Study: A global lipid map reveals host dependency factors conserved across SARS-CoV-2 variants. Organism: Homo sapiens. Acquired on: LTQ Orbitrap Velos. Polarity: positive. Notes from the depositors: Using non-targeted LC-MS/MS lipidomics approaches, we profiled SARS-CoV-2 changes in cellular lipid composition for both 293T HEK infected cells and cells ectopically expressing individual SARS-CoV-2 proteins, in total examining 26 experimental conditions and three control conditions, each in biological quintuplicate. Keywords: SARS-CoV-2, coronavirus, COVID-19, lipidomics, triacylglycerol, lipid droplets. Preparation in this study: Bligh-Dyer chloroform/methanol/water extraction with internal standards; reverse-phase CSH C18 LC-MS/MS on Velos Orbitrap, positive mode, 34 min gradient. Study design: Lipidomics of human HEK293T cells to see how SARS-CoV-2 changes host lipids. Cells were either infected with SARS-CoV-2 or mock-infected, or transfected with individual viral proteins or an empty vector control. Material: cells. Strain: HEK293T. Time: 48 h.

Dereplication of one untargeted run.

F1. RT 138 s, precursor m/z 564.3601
115.056 : 3; 131.070 : 3; 133.086 : 100 (C6H13O3+); 175.096 : 4 (C8H15O4+); 177.112 : 25 (C8H17O4+); 221.138 : 3;
547.336 : 2
Assignment: [M+NH4]+ of C24H50O13: dodecaethylene glycol, OCCOCCOCCOCCOCCOCCOCCOCCOCCOCCOCCOCCO. Estimated probability 0.91.
Ranked candidates for C24H50O13 [M+NH4]+: dodecaethylene glycol, OCCOCCOCCOCCOCCOCCOCCOCCOCCOCCOCCOCCO 0.91 | other 0.09

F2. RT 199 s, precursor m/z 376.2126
135.081 : 15 (C9H11O+); 161.096 : 12 (C11H13O+); 173.096 : 6 (C12H13O+); 191.107 : 89 (C12H15O2+); 209.118 : 100 (C12H17O3+); 293.188 : 2
Assignment: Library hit: Bisphenol A (2,3-dihydroxypropyl) glycidyl ether; C21H26O5; [M+NH4]+; CC(C)(c1ccc(OCC(O)CO)cc1)c1ccc(OCC2CO2)cc1.

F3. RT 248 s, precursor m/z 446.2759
101.060 : 15 (C5H9O2+); 111.044 : 58 (C6H7O2+); 129.055 : 96 (C6H9O3+); 141.092 : 15 (C8H13O2+); 147.066 : 33 (C6H11O4+); 183.102 : 36 (C10H15O3+);
193.122 : 6 (C12H17O2+); 201.112 : 63 (C10H17O4+); 211.133 : 74 (C12H19O3+); 229.144 : 100 (C12H21O4+); 283.191 : 28 (C16H27O4+); 301.203 : 9 (C16H29O5+);
325.104 : 5; 329.158 : 5; 339.181 : 29; 357.192 : 15 (C18H29O7+ (loss of C4H11NO)); 411.239 : 12 (C22H35O7+ (loss of H2O + NH3)); 429.249 : 48 (C22H37O8+ (loss of NH3))
Assignment: Likely formula C22H36O8 ([M+NH4]+, ion C22H40NO8+). Estimated probability 0.89.
Ranked candidates for C22H36O8 [M+NH4]+: O=C1CCCCC(=O)OCCCCOC(=O)CCCCC(=O)OCCCCCCO1 (in silico) 0.09 | CC1(C)COC(=O)CCCCC(=O)OCC(C)(C)COC(=O)CCCCC(=O)OC1 0.04 | O=C1CCCCCCC(=O)OCCCCOC(=O)CCCCC(=O)OCCCCO1 (in silico) 0.03 | other 0.84

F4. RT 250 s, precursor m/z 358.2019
135.081 : 4; 161.096 : 17 (C11H13O+); 191.107 : 100 (C12H15O2+); 281.153 : 3
Assignment: Ion formula C21H28NO4+; adduct and structure open. Estimated probability 1.00.

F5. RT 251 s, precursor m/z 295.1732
105.070 : 3; 109.102 : 2; 133.065 : 30 (C9H9O+); 134.073 : 17 (C9H10O+•); 135.081 : 100 (C9H11O+); 143.090 : 4;
151.076 : 18 (C9H11O2+); 164.180 : 2; 165.037 : 34 (C9H9OS+); 167.053 : 18 (C9H11OS+); 179.053 : 20 (C10H11OS+); 181.088 : 2;
191.045 : 2; 211.119 : 2; 230.756 : 3; 265.794 : 2; 277.162 : 34 (C17H25OS+ (loss of H2O)); 295.173 : 19 (precursor)
Assignment: Ion formula probably C17H27O2S+. Estimated probability 0.79.

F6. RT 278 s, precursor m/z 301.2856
133.065 : 2; 134.069 : 1; 238.217 : 2 (C15H28NO+ (loss of C2H9NO)); 240.233 : 6 (C15H30NO+ (loss of C2H7NO)); 256.228 : 49 (C15H30NO2+ (loss of C2H7N)); 283.274 : 2 (C17H35N2O+ (loss of H2O));
301.286 : 100 (precursor)
Assignment: Likely formula C17H36N2O2 ([M+H]+, ion C17H37N2O2+). Estimated probability 0.85.

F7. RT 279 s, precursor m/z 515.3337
347.132 : 4; 357.210 : 40; 358.142 : 4; 371.309 : 17; 372.206 : 4; 373.282 : 4;
375.282 : 2; 376.034 : 6; 377.344 : 100 (C25H45O2+); 385.183 : 5; 413.432 : 3; 427.225 : 3;
455.322 : 4; 457.282 : 7 (C24H41O8+ (loss of C2H6N2)); 459.266 : 2; 469.892 : 3; 497.389 : 8; 498.185 : 4
Assignment: Ion formula C26H47N2O8+; adduct and structure open. This ion alone may not settle the call. Estimated probability 0.93.

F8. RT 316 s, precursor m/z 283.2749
101.107 : 5 (C5H13N2+); 214.217 : 5 (C13H28NO+ (loss of C4H7N)); 238.217 : 17 (C15H28NO+ (loss of C2H7N)); 240.233 : 89 (C15H30NO+ (loss of C2H5N)); 254.248 : 100 (C16H32NO+ (loss of CH3N)); 283.275 : 83 (precursor)
Assignment: Ion formula C17H35N2O+; adduct and structure open. Estimated probability 0.92.

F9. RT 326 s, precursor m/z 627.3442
299.695 : 9; 357.997 : 7; 448.222 : 8; 487.370 : 6; 489.315 : 100 (C36H41O+); 495.205 : 7;
497.360 : 7; 540.327 : 6; 541.958 : 7; 545.195 : 10; 548.561 : 7; 567.504 : 12;
569.293 : 19 (C36H41O6+ (loss of C2H6N2)); 591.213 : 19; 592.387 : 8; 608.592 : 14; 609.558 : 11; 610.276 : 8
Assignment: Ion formula C38H47N2O6+; adduct and structure open. This ion alone may not settle the call. Estimated probability 0.93.

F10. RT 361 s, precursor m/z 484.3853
105.070 : 3; 133.086 : 100 (C6H13O3+); 136.022 : 15; 177.037 : 4; 177.113 : 28 (C8H17O4+); 193.033 : 4;
197.097 : 3; 221.139 : 4; 223.112 : 3; 224.120 : 8; 239.150 : 5 (C10H23O6+); 271.079 : 10;
283.176 : 5 (C12H27O7+); 287.144 : 19; 302.167 : 6; 327.202 : 20 (C14H31O8+); 349.126 : 31; 436.174 : 9
Assignment: Likely formula C24H50O8 ([M+NH4]+, ion C24H54NO8+). Estimated probability 0.90.
Ranked candidates for C24H50O8 [M+NH4]+: CCCCCCCCCCOCCOCCOCCOCCOCCOCCOCCO 0.55 | CC(C)CCCCCCCOCCOCCOCCOCCOCCOCCOCCO 0.04 | other 0.41

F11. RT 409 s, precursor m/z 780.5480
117.091 : 3; 121.065 : 15 (C8H9O+); 131.071 : 11 (C6H11O3+); 133.086 : 100 (C6H13O3+); 135.081 : 4; 147.081 : 12 (C10H11O+);
149.097 : 7 (C10H13O+); 163.112 : 5 (C11H15O+); 165.092 : 17 (C10H13O2+); 175.097 : 6 (C8H15O4+); 177.113 : 20 (C8H17O4+); 191.107 : 5 (C12H15O2+);
193.123 : 4; 209.117 : 6 (C12H17O3+); 261.222 : 54 (C18H29O+); 287.238 : 5 (C20H31O+); 305.248 : 67 (C20H33O2+); 349.275 : 3
Assignment: Likely formula C40H74O13 ([M+NH4]+, ion C40H78NO13+). Estimated probability 0.92.
Ranked candidates for C40H74O13 [M+NH4]+: CCCCCCCCCCc1ccc(OCCOCCOCCOCCOCCOCCOCCOCCOCCOCCOCCOCCO)cc1 (in silico) 0.21 | CCCCCCCCCc1cc(C)ccc1OCCOCCOCCOCCOCCOCCOCCOCCOCCOCCOCCOCCO 0.03 | other 0.76

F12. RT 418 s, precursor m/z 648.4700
121.065 : 23 (C8H9O+); 131.070 : 6 (C6H11O3+); 133.086 : 100; 147.081 : 11 (C10H11O+); 149.096 : 6 (C10H13O+); 163.112 : 4;
165.091 : 27 (C10H13O2+); 167.107 : 3; 175.097 : 3; 177.112 : 24; 191.108 : 4 (C12H15O2+); 193.123 : 3;
209.117 : 13 (C12H17O3+); 221.138 : 3; 261.222 : 56 (C18H29O+); 287.237 : 7 (C20H31O+); 305.248 : 76 (C20H33O2+); 349.275 : 4
Assignment: Likely formula C34H62O10 ([M+NH4]+, ion C34H66NO10+). Estimated probability 0.96.
Ranked candidates for C34H62O10 [M+NH4]+: CCCCCCCCCCc1ccc(OCCOCCOCCOCCOCCOCCOCCOCCOCCO)cc1 (in silico) 0.15 | other 0.85

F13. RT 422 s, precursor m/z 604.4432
121.065 : 24 (C8H9O+); 131.071 : 4 (C6H11O3+); 133.086 : 100; 147.081 : 10 (C10H11O+); 149.096 : 3; 165.092 : 32 (C10H13O2+);
177.113 : 27; 191.107 : 5 (C12H15O2+); 209.118 : 18 (C12H17O3+); 211.133 : 3; 221.138 : 5; 261.222 : 40 (C18H29O+);
287.238 : 6 (C20H31O+); 305.249 : 71 (C20H33O2+); 349.276 : 5; 447.261 : 8 (C22H39O9+); 587.418 : 5 (C32H59O9+ (loss of NH3)); 604.449 : 5 (precursor)
Assignment: Likely formula C32H58O9 ([M+NH4]+, ion C32H62NO9+). Estimated probability 0.93.
Ranked candidates for C32H58O9 [M+NH4]+: CCCCCCCCCCc1ccc(OCCOCCOCCOCCOCCOCCOCCOCCO)cc1 (in silico) 0.07 | CCCCCCCC(C)(C)c1ccc(OCCOCCOCCOCCOCCOCCOCCOCCO)cc1 (in silico) 0.04 | other 0.89

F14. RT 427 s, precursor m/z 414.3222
98.061 : 20; 99.931 : 10; 120.150 : 9; 121.065 : 41 (C8H9O+); 133.086 : 32; 159.832 : 9;
165.092 : 35 (C10H13O2+); 183.102 : 11 (C10H15O3+); 209.118 : 16 (C12H17O3+); 271.154 : 100 (C14H23O5+)
Assignment: Ion formula C23H44NO5+; adduct and structure open. Estimated probability 1.00.

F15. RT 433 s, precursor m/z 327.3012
99.092 : 100 (C5H11N2+); 100.076 : 51 (C5H10NO+); 117.103 : 48 (C5H13N2O+); 268.264 : 49 (C17H34NO+ (loss of C2H5NO)); 282.280 : 7 (C18H36NO+ (loss of CH3NO)); 299.307 : 47 (C18H39N2O+ (loss of CO));
309.291 : 6 (C19H37N2O+ (loss of H2O)); 327.302 : 13 (precursor)
Assignment: Likely formula C19H38N2O2 ([M+H]+, ion C19H39N2O2+). Estimated probability 0.95.
Ranked candidates for C19H38N2O2 [M+H]+: CCCCCCCCCCCCCC(=O)NCCCCNC=O (in silico) 0.07 | CCCCCCCCCCCCCC(=O)NCCCNC(C)=O (in silico) 0.03 | CCCCCCCCCCCCCC(=O)NCCCN(C)C=O (in silico) 0.03 | other 0.87

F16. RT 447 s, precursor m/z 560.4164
121.065 : 28 (C8H9O+); 133.086 : 100; 147.081 : 15 (C10H11O+); 149.097 : 6 (C10H13O+); 163.112 : 4 (C11H15O+); 165.091 : 49 (C10H13O2+);
177.112 : 31; 209.119 : 13 (C12H17O3+); 261.222 : 42 (C18H29O+); 268.273 : 5; 287.238 : 4 (C20H31O+); 305.249 : 65 (C20H33O2+);
386.877 : 4; 403.233 : 16 (C20H35O8+); 409.274 : 4; 427.857 : 4; 543.385 : 5; 560.423 : 7 (precursor)
Assignment: Likely formula C30H54O8 ([M+NH4]+, ion C30H58NO8+). Estimated probability 0.95.
Ranked candidates for C30H54O8 [M+NH4]+: CCCCCCCCCCc1ccc(OCCOCCOCCOCCOCCOCCOCCO)cc1 (in silico) 0.12 | other 0.88

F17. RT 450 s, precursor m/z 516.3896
121.065 : 52 (C8H9O+); 133.086 : 81; 135.081 : 4; 147.081 : 10 (C10H11O+); 149.096 : 3; 163.112 : 3;
165.092 : 56 (C10H13O2+); 177.113 : 19; 191.108 : 4; 209.118 : 25 (C12H17O3+); 258.280 : 100 (C16H36NO+); 259.284 : 30;
261.222 : 39 (C18H29O+); 271.155 : 6 (C14H23O5+); 305.248 : 52; 315.182 : 6 (C16H27O6+); 359.023 : 2; 359.207 : 23 (C18H31O7+)
Assignment: Ion formula C28H54NO7+; adduct and structure open. Estimated probability 0.97.

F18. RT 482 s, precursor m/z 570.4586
97.101 : 5 (C7H13+); 99.117 : 3; 111.117 : 4 (C8H15+); 113.133 : 3; 117.091 : 8 (C6H13O2+); 127.148 : 3;
131.071 : 3; 133.086 : 100 (C6H13O3+); 177.113 : 31 (C8H17O4+); 183.211 : 4; 221.138 : 4; 227.237 : 2;
239.151 : 2; 271.264 : 5 (C17H35O2+); 283.174 : 2; 371.228 : 4
Assignment: Likely formula C29H60O9 ([M+NH4]+, ion C29H64NO9+). Estimated probability 0.89.
Ranked candidates for C29H60O9 [M+NH4]+: CCCCCCCCCCCC(C)OCCOCCOCCOCCOCCOCCOCCOCCO 0.27 | CCCCCCCCCCCCCOCCOCCOCCOCCOCCOCCOCCOCCO 0.18 | other 0.55

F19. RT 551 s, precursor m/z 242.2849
86.106 : 3; 87.078 : 6; 137.123 : 8; 182.085 : 6; 183.125 : 8; 188.173 : 7;
207.195 : 22; 211.172 : 13; 223.129 : 7; 225.258 : 100 (C16H33+ (loss of NH3)); 236.104 : 4
Assignment: Ion formula C16H36N+; adduct and structure open. Estimated probability 0.98.

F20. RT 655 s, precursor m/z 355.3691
324.327 : 61 (C21H42NO+ (loss of CH5N)); 338.343 : 14 (C22H44NO+ (loss of NH3)); 355.370 : 100 (precursor)
Assignment: Ion formula C22H47N2O+; adduct and structure open. Estimated probability 0.95.
Ranked candidates for C22H46N2O [M+H]+: N-[3-(methylamino)propyl]octadecanamide, CCCCCCCCCCCCCCCCCC(=O)NCCCNC 0.42 | other 0.58
